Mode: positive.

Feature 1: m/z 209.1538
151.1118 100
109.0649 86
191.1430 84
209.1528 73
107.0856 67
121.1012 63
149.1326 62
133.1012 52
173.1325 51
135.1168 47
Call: The ion is C13H21O2+. Elutes at 462 s.
Fragment ions: m/z 209.1528 C13H21O2+ (precursor) | m/z 191.1430 C13H19O+ (H2O lost) | m/z 173.1325 C13H17+ (2 H2O lost) | m/z 151.1118 C10H15O+ (C3H6O lost) | m/z 149.1326 C11H17+ (C2H4O2 lost) | m/z 135.1168 C10H15+ (C3H6O2 lost) | m/z 133.1012 C10H13+ (C3H8O2 lost) | m/z 109.0649 C7H9O+ | m/z 107.0856 C8H11+

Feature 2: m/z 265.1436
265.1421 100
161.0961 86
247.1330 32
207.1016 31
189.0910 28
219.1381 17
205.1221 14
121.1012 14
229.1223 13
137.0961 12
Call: The ion is C15H21O4+. Elutes at 465 s.
Fragment ions: m/z 265.1421 C15H21O4+ (precursor) | m/z 247.1330 C15H19O3+ (H2O lost) | m/z 229.1223 C15H17O2+ (2 H2O lost) | m/z 219.1381 C14H19O2+ (CH2O2 lost) | m/z 207.1016 C12H15O3+ (C3H6O lost) | m/z 205.1221 C13H17O2+ (C2H4O2 lost) | m/z 189.0910 C12H13O2+ (C3H8O2 lost) | m/z 161.0961 C11H13O+ | m/z 137.0961 C9H13O+

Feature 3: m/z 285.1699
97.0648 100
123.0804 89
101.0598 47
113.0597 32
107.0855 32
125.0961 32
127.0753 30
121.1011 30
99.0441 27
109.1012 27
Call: The ion is C15H25O5+. Elutes at 467 s.
Fragment ions: m/z 127.0753 C7H11O2+ | m/z 125.0961 C8H13O+ | m/z 113.0597 C6H9O2+ | m/z 109.1012 C8H13+ | m/z 107.0855 C8H11+ | m/z 101.0598 C5H9O2+ | m/z 99.0441 C5H7O2+ | m/z 97.0648 C6H9O+

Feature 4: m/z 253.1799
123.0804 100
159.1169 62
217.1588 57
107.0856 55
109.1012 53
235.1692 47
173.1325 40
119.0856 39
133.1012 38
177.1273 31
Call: The ion is C15H25O3+. Elutes at 471 s.
Fragment ions: m/z 235.1692 C15H23O2+ (H2O lost) | m/z 217.1588 C15H21O+ (2 H2O lost) | m/z 177.1273 C12H17O+ (C3H8O2 lost) | m/z 173.1325 C13H17+ (C2H8O3 lost) | m/z 159.1169 C12H15+ (C3H10O3 lost) | m/z 133.1012 C10H13+ | m/z 119.0856 C9H11+ | m/z 109.1012 C8H13+ | m/z 107.0856 C8H11+

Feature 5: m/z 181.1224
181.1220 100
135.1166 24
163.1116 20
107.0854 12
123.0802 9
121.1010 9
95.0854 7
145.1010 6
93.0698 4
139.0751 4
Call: C11H16O2, seen as [M+H]+. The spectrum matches Dihydroactinidiolide, C12=CC(=O)OC1(C)CCCC2(C)C (MSI level 2). Regioisomers cannot be ruled out by MS2. Elutes at 472 s.
Fragment ions: m/z 181.1220 C11H17O2+ (precursor) | m/z 163.1116 C11H15O+ (H2O lost) | m/z 145.1010 C11H13+ (2 H2O lost) | m/z 139.0751 C8H11O2+ (C3H6 lost) | m/z 135.1166 C10H15+ (CH2O2 lost) | m/z 107.0854 C8H11+ (C3H6O2 lost) | m/z 95.0854 C7H11+ (C4H6O2 lost) | m/z 93.0698 C7H9+ (C4H8O2 lost)

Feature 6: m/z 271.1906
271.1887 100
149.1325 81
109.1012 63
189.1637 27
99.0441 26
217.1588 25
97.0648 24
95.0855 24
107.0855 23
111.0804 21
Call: No confident match or formula. Elutes at 472 s.

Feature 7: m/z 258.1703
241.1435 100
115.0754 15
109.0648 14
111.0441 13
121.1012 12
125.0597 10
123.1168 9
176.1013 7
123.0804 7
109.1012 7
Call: Tentative composition C13H24NO4+. Elutes at 480 s.
Fragment ions: m/z 241.1435 C13H21O4+ (NH3 lost) | m/z 125.0597 C7H9O2+ | m/z 123.1168 C9H15+ | m/z 115.0754 C6H11O2+ | m/z 111.0441 C6H7O2+ | m/z 109.1012 C8H13+ | m/z 109.0648 C7H9O+

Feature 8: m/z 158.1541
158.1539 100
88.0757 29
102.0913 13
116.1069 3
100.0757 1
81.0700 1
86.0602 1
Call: Likely formula C9H19NO ([M+H]+, ion C9H20NO+). Elutes at 481 s.
Chance of each structure for C9H19NO [M+H]+: Nonanamide, CCCCCCCCC(N)=O: 0.30 | none of these: 0.70
Fragment ions: m/z 158.1539 C9H20NO+ (precursor) | m/z 116.1069 C6H14NO+ (C3H6 lost) | m/z 102.0913 C5H12NO+ (C4H8 lost) | m/z 100.0757 C5H10NO+ (C4H10 lost) | m/z 88.0757 C4H10NO+ (C5H10 lost)

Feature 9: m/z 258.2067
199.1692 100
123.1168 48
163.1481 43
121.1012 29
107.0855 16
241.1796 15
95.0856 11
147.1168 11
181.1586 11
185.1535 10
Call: The ion is C14H28NO3+. Elutes at 483 s.
Fragment ions: m/z 241.1796 C14H25O3+ (NH3 lost) | m/z 199.1692 C12H23O2+ (C2H5NO lost) | m/z 185.1535 C11H21O2+ (C3H7NO lost) | m/z 181.1586 C12H21O+ (C2H7NO2 lost) | m/z 163.1481 C12H19+ (C2H9NO3 lost) | m/z 147.1168 C11H15+ | m/z 123.1168 C9H15+ | m/z 107.0855 C8H11+ | m/z 95.0856 C7H11+

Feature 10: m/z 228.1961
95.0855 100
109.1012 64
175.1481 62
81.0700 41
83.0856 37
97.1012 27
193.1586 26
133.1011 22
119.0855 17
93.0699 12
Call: The ion is C13H26NO2+. Class: Fatty Acyls. Elutes at 488 s.
Fragment ions: m/z 193.1586 C13H21O+ (H2O + NH3 lost) | m/z 175.1481 C13H19+ (2 H2O + NH3 lost) | m/z 133.1011 C10H13+ (C3H13NO2 lost) | m/z 119.0855 C9H11+ | m/z 109.1012 C8H13+ | m/z 97.1012 C7H13+ | m/z 95.0855 C7H11+ | m/z 93.0699 C7H9+ | m/z 83.0856 C6H11+ | m/z 81.0700 C6H9+

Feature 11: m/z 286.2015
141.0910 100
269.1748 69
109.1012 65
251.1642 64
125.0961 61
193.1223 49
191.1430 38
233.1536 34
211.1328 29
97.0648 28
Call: Likely formula C15H24O4 ([M+NH4]+, ion C15H28NO4+). Elutes at 491 s.
Fragment ions: m/z 269.1748 C15H25O4+ (NH3 lost) | m/z 251.1642 C15H23O3+ (H2O + NH3 lost) | m/z 233.1536 C15H21O2+ (2 H2O + NH3 lost) | m/z 211.1328 C12H19O3+ (C3H9NO lost) | m/z 193.1223 C12H17O2+ (C3H11NO2 lost) | m/z 191.1430 C13H19O+ (C2H9NO3 lost) | m/z 141.0910 C8H13O2+ | m/z 125.0961 C8H13O+ | m/z 109.1012 C8H13+ | m/z 97.0648 C6H9O+

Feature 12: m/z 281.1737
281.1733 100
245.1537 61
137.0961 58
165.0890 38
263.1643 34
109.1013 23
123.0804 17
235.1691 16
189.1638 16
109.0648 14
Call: The ion is C16H25O4+. Elutes at 499 s.
Fragment ions: m/z 281.1733 C16H25O4+ (precursor) | m/z 263.1643 C16H23O3+ (H2O lost) | m/z 245.1537 C16H21O2+ (2 H2O lost) | m/z 235.1691 C15H23O2+ (CH2O2 lost) | m/z 189.1638 C14H21+ (C2H4O4 lost) | m/z 137.0961 C9H13O+ | m/z 109.1013 C8H13+ | m/z 109.0648 C7H9O+

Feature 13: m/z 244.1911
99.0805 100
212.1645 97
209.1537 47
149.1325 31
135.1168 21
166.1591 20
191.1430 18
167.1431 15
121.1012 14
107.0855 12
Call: The ion is C13H26NO3+. Elutes at 500 s.
Fragment ions: m/z 212.1645 C12H22NO2+ (CH4O lost) | m/z 209.1537 C13H21O2+ (H2O + NH3 lost) | m/z 191.1430 C13H19O+ (2 H2O + NH3 lost) | m/z 167.1431 C11H19O+ (C2H7NO2 lost) | m/z 166.1591 C11H20N+ (C2H6O3 lost) | m/z 149.1325 C11H17+ (C2H9NO3 lost) | m/z 135.1168 C10H15+ | m/z 107.0855 C8H11+ | m/z 99.0805 C6H11O+

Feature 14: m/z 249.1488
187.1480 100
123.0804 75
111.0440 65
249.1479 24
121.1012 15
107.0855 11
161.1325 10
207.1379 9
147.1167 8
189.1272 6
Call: The ion is C15H21O3+. Elutes at 501 s.
Fragment ions: m/z 249.1479 C15H21O3+ (precursor) | m/z 207.1379 C13H19O2+ (C2H2O lost) | m/z 189.1272 C13H17O+ (C2H4O2 lost) | m/z 187.1480 C14H19+ (CH2O3 lost) | m/z 161.1325 C12H17+ (C3H4O3 lost) | m/z 147.1167 C11H15+ | m/z 111.0440 C6H7O2+ | m/z 107.0855 C8H11+

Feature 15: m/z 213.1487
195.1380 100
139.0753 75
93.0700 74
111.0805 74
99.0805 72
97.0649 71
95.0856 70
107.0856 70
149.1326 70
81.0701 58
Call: Likely formula C12H20O3 ([M+H]+, ion C12H21O3+). Elutes at 502 s.
Fragment ions: m/z 195.1380 C12H19O2+ (H2O lost) | m/z 149.1326 C11H17+ (CH2O2 + H2O lost) | m/z 139.0753 C8H11O2+ (C4H10O lost) | m/z 111.0805 C7H11O+ | m/z 107.0856 C8H11+ | m/z 99.0805 C6H11O+ | m/z 97.0649 C6H9O+ | m/z 95.0856 C7H11+ | m/z 93.0700 C7H9+ | m/z 81.0701 C6H9+

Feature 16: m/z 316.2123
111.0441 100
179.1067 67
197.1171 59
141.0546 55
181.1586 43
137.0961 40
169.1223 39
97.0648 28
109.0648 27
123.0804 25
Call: Likely formula C16H26O5 ([M+NH4]+, ion C16H30NO5+). Elutes at 505 s.
Fragment ions: m/z 197.1171 C11H17O3+ | m/z 181.1586 C12H21O+ | m/z 169.1223 C10H17O2+ | m/z 141.0546 C7H9O3+ | m/z 137.0961 C9H13O+ | m/z 111.0441 C6H7O2+ | m/z 109.0648 C7H9O+ | m/z 97.0648 C6H9O+

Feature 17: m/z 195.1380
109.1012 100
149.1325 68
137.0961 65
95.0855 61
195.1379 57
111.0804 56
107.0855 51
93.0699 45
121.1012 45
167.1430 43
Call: The ion is C12H19O2+. Elutes at 509 s.
Fragment ions: m/z 195.1379 C12H19O2+ (precursor) | m/z 167.1430 C11H19O+ (CO lost) | m/z 149.1325 C11H17+ (CH2O2 lost) | m/z 137.0961 C9H13O+ (C3H6O lost) | m/z 111.0804 C7H11O+ (C5H8O lost) | m/z 109.1012 C8H13+ (C4H6O2 lost) | m/z 107.0855 C8H11+ (C4H8O2 lost) | m/z 95.0855 C7H11+ | m/z 93.0699 C7H9+

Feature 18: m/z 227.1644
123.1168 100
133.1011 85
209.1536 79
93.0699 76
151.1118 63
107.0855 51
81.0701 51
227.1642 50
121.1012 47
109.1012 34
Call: The ion is C13H23O3+. Elutes at 511 s.
Fragment ions: m/z 227.1642 C13H23O3+ (precursor) | m/z 209.1536 C13H21O2+ (H2O lost) | m/z 151.1118 C10H15O+ (C3H8O2 lost) | m/z 133.1011 C10H13+ (C3H10O3 lost) | m/z 123.1168 C9H15+ | m/z 109.1012 C8H13+ | m/z 107.0855 C8H11+ | m/z 93.0699 C7H9+ | m/z 81.0701 C6H9+

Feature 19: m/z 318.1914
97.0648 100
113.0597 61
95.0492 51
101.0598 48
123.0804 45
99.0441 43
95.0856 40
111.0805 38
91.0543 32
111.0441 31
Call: The ion is C15H28NO6+. Elutes at 512 s.
Fragment ions: m/z 113.0597 C6H9O2+ | m/z 111.0805 C7H11O+ | m/z 111.0441 C6H7O2+ | m/z 101.0598 C5H9O2+ | m/z 99.0441 C5H7O2+ | m/z 97.0648 C6H9O+ | m/z 95.0856 C7H11+ | m/z 95.0492 C6H7O+ | m/z 91.0543 C7H7+

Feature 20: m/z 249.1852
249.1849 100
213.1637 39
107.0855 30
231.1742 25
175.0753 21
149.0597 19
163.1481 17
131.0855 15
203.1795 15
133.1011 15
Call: The ion is C16H25O2+. Elutes at 513 s.
Fragment ions: m/z 249.1849 C16H25O2+ (precursor) | m/z 231.1742 C16H23O+ (H2O lost) | m/z 213.1637 C16H21+ (2 H2O lost) | m/z 203.1795 C15H23+ (CH2O2 lost) | m/z 163.1481 C12H19+ (C4H6O2 lost) | m/z 149.0597 C9H9O2+ | m/z 133.1011 C10H13+ | m/z 131.0855 C10H11+ | m/z 107.0855 C8H11+

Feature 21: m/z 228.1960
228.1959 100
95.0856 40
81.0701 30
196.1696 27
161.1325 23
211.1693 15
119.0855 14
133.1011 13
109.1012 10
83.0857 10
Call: Likely formula C13H25NO2 ([M+H]+, ion C13H26NO2+). Elutes at 515 s.
Fragment ions: m/z 228.1959 C13H26NO2+ (precursor) | m/z 211.1693 C13H23O2+ (NH3 lost) | m/z 196.1696 C12H22NO+ (CH4O lost) | m/z 161.1325 C12H17+ (CH9NO2 lost) | m/z 133.1011 C10H13+ (C3H13NO2 lost) | m/z 119.0855 C9H11+ | m/z 109.1012 C8H13+ | m/z 95.0856 C7H11+ | m/z 83.0857 C6H11+ | m/z 81.0701 C6H9+

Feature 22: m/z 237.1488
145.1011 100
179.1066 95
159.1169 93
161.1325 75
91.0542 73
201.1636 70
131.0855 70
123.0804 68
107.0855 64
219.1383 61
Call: The ion is C14H21O3+. Elutes at 519 s.
Fragment ions: m/z 219.1383 C14H19O2+ (H2O lost) | m/z 179.1066 C11H15O2+ (C3H6O lost) | m/z 161.1325 C12H17+ (C2H4O3 lost) | m/z 159.1169 C12H15+ (C2H6O3 lost) | m/z 145.1011 C11H13+ (C3H8O3 lost) | m/z 131.0855 C10H11+ | m/z 107.0855 C8H11+ | m/z 91.0542 C7H7+

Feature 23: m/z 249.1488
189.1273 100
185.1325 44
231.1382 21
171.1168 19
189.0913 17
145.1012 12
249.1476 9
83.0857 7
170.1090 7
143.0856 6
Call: Likely formula C15H20O3 ([M+H]+, ion C15H21O3+). Elutes at 526 s.
Fragment ions: m/z 249.1476 C15H21O3+ (precursor) | m/z 231.1382 C15H19O2+ (H2O lost) | m/z 189.1273 C13H17O+ (C2H4O2 lost) | m/z 189.0913 C12H13O2+ (C3H8O lost) | m/z 185.1325 C14H17+ (CH2O2 + H2O lost) | m/z 171.1168 C13H15+ (C2H6O3 lost) | m/z 145.1012 C11H13+ | m/z 143.0856 C11H11+ | m/z 83.0857 C6H11+

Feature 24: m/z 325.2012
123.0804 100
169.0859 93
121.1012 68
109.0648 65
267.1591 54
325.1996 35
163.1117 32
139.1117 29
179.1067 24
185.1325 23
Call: The ion is C18H29O5+. Elutes at 529 s.
Fragment ions: m/z 325.1996 C18H29O5+ (precursor) | m/z 267.1591 C15H23O4+ (C3H6O lost) | m/z 179.1067 C11H15O2+ | m/z 169.0859 C9H13O3+ | m/z 163.1117 C11H15O+ | m/z 139.1117 C9H15O+ | m/z 109.0648 C7H9O+

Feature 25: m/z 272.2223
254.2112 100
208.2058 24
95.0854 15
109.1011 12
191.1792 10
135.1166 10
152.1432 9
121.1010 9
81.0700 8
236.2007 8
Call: Likely formula C15H29NO3 ([M+H]+, ion C15H30NO3+). Elutes at 530 s.
Chance of each structure for C15H29NO3 [M+H]+: 15-amino-15-oxopentadecanoic acid, NC(=O)CCCCCCCCCCCCCC(=O)O (in silico): 0.16 | none of these: 0.84
Fragment ions: m/z 254.2112 C15H28NO2+ (H2O lost) | m/z 236.2007 C15H26NO+ (2 H2O lost) | m/z 208.2058 C14H26N+ (CH2O2 + H2O lost) | m/z 191.1792 C14H23+ (CH7NO3 lost) | m/z 152.1432 C10H18N+ | m/z 135.1166 C10H15+ | m/z 109.1011 C8H13+ | m/z 95.0854 C7H11+ | m/z 81.0700 C6H9+

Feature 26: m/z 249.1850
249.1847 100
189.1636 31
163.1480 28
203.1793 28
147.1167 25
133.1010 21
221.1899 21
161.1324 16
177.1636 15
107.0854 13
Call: The ion is C16H25O2+. Elutes at 537 s.
Fragment ions: m/z 249.1847 C16H25O2+ (precursor) | m/z 221.1899 C15H25O+ (CO lost) | m/z 203.1793 C15H23+ (CH2O2 lost) | m/z 189.1636 C14H21+ (C2H4O2 lost) | m/z 177.1636 C13H21+ (C3H4O2 lost) | m/z 163.1480 C12H19+ (C4H6O2 lost) | m/z 161.1324 C12H17+ (C4H8O2 lost) | m/z 147.1167 C11H15+ | m/z 133.1010 C10H13+ | m/z 107.0854 C8H11+

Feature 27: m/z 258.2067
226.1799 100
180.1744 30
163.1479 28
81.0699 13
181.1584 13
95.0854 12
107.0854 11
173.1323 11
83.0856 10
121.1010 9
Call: Likely formula C14H27NO3 ([M+H]+, ion C14H28NO3+). Elutes at 546 s.
Chance of each structure for C14H27NO3 [M+H]+: COC(=O)CCCCCCCCCCCC(N)=O (in silico): 0.09 | 14-amino-14-oxotetradecanoic acid, NC(=O)CCCCCCCCCCCCC(=O)O (in silico): 0.03 | none of these: 0.88
Fragment ions: m/z 226.1799 C13H24NO2+ (CH4O lost) | m/z 181.1584 C12H21O+ (C2H7NO2 lost) | m/z 180.1744 C12H22N+ (C2H6O3 lost) | m/z 173.1323 C13H17+ (CH11NO3 lost) | m/z 163.1479 C12H19+ (C2H9NO3 lost) | m/z 107.0854 C8H11+ | m/z 95.0854 C7H11+ | m/z 83.0856 C6H11+ | m/z 81.0699 C6H9+

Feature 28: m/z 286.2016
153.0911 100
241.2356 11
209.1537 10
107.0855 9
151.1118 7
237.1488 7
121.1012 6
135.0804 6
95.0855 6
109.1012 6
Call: Precursor ion composition C15H28NO4+; no structure assigned. Elutes at 547 s.
Fragment ions: m/z 237.1488 C14H21O3+ (CH7NO lost) | m/z 209.1537 C13H21O2+ (C2H7NO2 lost) | m/z 153.0911 C9H13O2+ | m/z 151.1118 C10H15O+ | m/z 135.0804 C9H11O+ | m/z 109.1012 C8H13+ | m/z 107.0855 C8H11+ | m/z 95.0855 C7H11+

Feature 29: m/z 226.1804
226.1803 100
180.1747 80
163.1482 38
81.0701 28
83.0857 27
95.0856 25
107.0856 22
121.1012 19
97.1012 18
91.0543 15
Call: Level 3: related to the [M+H-H2O]+ ion of Brassylic acid, O=C(O)CCCCCCCCCCCC(=O)O, with +HN -O (-0.9840 Da). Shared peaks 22, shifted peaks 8. That gives C13H24NO2+. Most simply O replaced by NH (such as acid to amide), position undetermined. The formula is firmer than the structure. Co-elutes with scan 27, which gives this ion as a fragment: possibly formed in the source. Elutes at 547 s.
Fragment ions: m/z 226.1803 C13H24NO2+ (precursor) | m/z 180.1747 C12H22N+ (CH2O2 lost) | m/z 163.1482 C12H19+ (CH5NO2 lost) | m/z 107.0856 C8H11+ | m/z 97.1012 C7H13+ | m/z 95.0856 C7H11+ | m/z 91.0543 C7H7+ | m/z 83.0857 C6H11+ | m/z 81.0701 C6H9+

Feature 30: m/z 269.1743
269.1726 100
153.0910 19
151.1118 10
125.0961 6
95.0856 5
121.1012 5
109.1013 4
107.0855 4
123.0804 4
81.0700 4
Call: Not annotated. Elutes at 551 s.

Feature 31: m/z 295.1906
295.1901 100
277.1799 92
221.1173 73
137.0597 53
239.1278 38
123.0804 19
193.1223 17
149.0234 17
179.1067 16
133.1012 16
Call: Likely formula C17H26O4 ([M+H]+, ion C17H27O4+). Elutes at 551 s.
Chance of each structure for C17H26O4 [M+H]+: CC(C)(C)C1=CC(O)(CCC(=O)O)C=C(C(C)(C)C)C1=O: 0.12 | none of these: 0.88
Fragment ions: m/z 295.1901 C17H27O4+ (precursor) | m/z 277.1799 C17H25O3+ (H2O lost) | m/z 239.1278 C13H19O4+ (C4H8 lost) | m/z 221.1173 C13H17O3+ (C4H10O lost) | m/z 193.1223 C12H17O2+ | m/z 179.1067 C11H15O2+ | m/z 149.0234 C8H5O3+ | m/z 137.0597 C8H9O2+ | m/z 133.1012 C10H13+

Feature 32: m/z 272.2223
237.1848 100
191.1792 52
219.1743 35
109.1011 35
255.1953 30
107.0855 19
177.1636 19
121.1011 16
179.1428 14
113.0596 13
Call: Likely formula C15H26O3 ([M+NH4]+, ion C15H30NO3+). Elutes at 556 s.
Fragment ions: m/z 255.1953 C15H27O3+ (NH3 lost) | m/z 237.1848 C15H25O2+ (H2O + NH3 lost) | m/z 219.1743 C15H23O+ (2 H2O + NH3 lost) | m/z 191.1792 C14H23+ (CH7NO3 lost) | m/z 179.1428 C12H19O+ (C3H11NO2 lost) | m/z 177.1636 C13H21+ (C2H9NO3 lost) | m/z 113.0596 C6H9O2+ | m/z 109.1011 C8H13+ | m/z 107.0855 C8H11+

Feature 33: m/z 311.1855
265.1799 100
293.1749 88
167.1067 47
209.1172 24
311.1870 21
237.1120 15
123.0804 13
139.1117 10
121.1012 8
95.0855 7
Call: Likely formula C17H26O5 ([M+H]+, ion C17H27O5+). Elutes at 565 s.
Fragment ions: m/z 311.1870 C17H27O5+ (precursor) | m/z 293.1749 C17H25O4+ (H2O lost) | m/z 265.1799 C16H25O3+ (CH2O2 lost) | m/z 237.1120 C13H17O4+ (C4H10O lost) | m/z 209.1172 C12H17O3+ | m/z 167.1067 C10H15O2+ | m/z 139.1117 C9H15O+ | m/z 95.0855 C7H11+

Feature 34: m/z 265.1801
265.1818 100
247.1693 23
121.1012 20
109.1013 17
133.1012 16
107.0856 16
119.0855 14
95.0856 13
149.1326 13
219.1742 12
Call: Unassigned. Elutes at 568 s.

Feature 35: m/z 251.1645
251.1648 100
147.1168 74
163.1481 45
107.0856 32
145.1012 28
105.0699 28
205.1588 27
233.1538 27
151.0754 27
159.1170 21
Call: Likely formula C15H22O3 ([M+H]+, ion C15H23O3+). Elutes at 568 s.
Fragment ions: m/z 251.1648 C15H23O3+ (precursor) | m/z 233.1538 C15H21O2+ (H2O lost) | m/z 205.1588 C14H21O+ (CH2O2 lost) | m/z 163.1481 C12H19+ (C3H4O3 lost) | m/z 159.1170 C12H15+ (C3H8O3 lost) | m/z 151.0754 C9H11O2+ | m/z 147.1168 C11H15+ | m/z 145.1012 C11H13+ | m/z 107.0856 C8H11+ | m/z 105.0699 C8H9+

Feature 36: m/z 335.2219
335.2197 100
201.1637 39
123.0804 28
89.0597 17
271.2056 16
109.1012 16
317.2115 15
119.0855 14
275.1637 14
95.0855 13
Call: Unassigned. Elutes at 574 s.

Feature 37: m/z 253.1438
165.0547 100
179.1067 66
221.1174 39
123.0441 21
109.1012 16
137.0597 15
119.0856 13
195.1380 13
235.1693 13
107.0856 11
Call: Likely formula C14H20O4 ([M+H]+, ion C14H21O4+). Elutes at 576 s.
Fragment ions: m/z 221.1174 C13H17O3+ (CH4O lost) | m/z 195.1380 C12H19O2+ (C2H2O2 lost) | m/z 179.1067 C11H15O2+ (C3H6O2 lost) | m/z 165.0547 C9H9O3+ (C5H12O lost) | m/z 137.0597 C8H9O2+ | m/z 123.0441 C7H7O2+ | m/z 119.0856 C9H11+ | m/z 109.1012 C8H13+ | m/z 107.0856 C8H11+

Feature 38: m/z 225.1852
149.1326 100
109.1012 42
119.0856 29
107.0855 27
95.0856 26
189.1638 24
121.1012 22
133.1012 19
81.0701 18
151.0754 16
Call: Likely formula C14H24O2 ([M+H]+, ion C14H25O2+). Elutes at 576 s.
Fragment ions: m/z 189.1638 C14H21+ (2 H2O lost) | m/z 149.1326 C11H17+ (C3H8O2 lost) | m/z 119.0856 C9H11+ | m/z 109.1012 C8H13+ | m/z 107.0855 C8H11+ | m/z 95.0856 C7H11+ | m/z 81.0701 C6H9+

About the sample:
Source given for the study: environmental samples
MS platform: Q Exactive
Preparation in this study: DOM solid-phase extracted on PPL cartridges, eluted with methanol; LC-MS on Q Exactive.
Run details: setting: water depth 900 m; extract: PPL solid-phase extraction, methanol; material: seawater dissolved organic matter (PPL extract)
Project: DOM - Patagonia Fjord
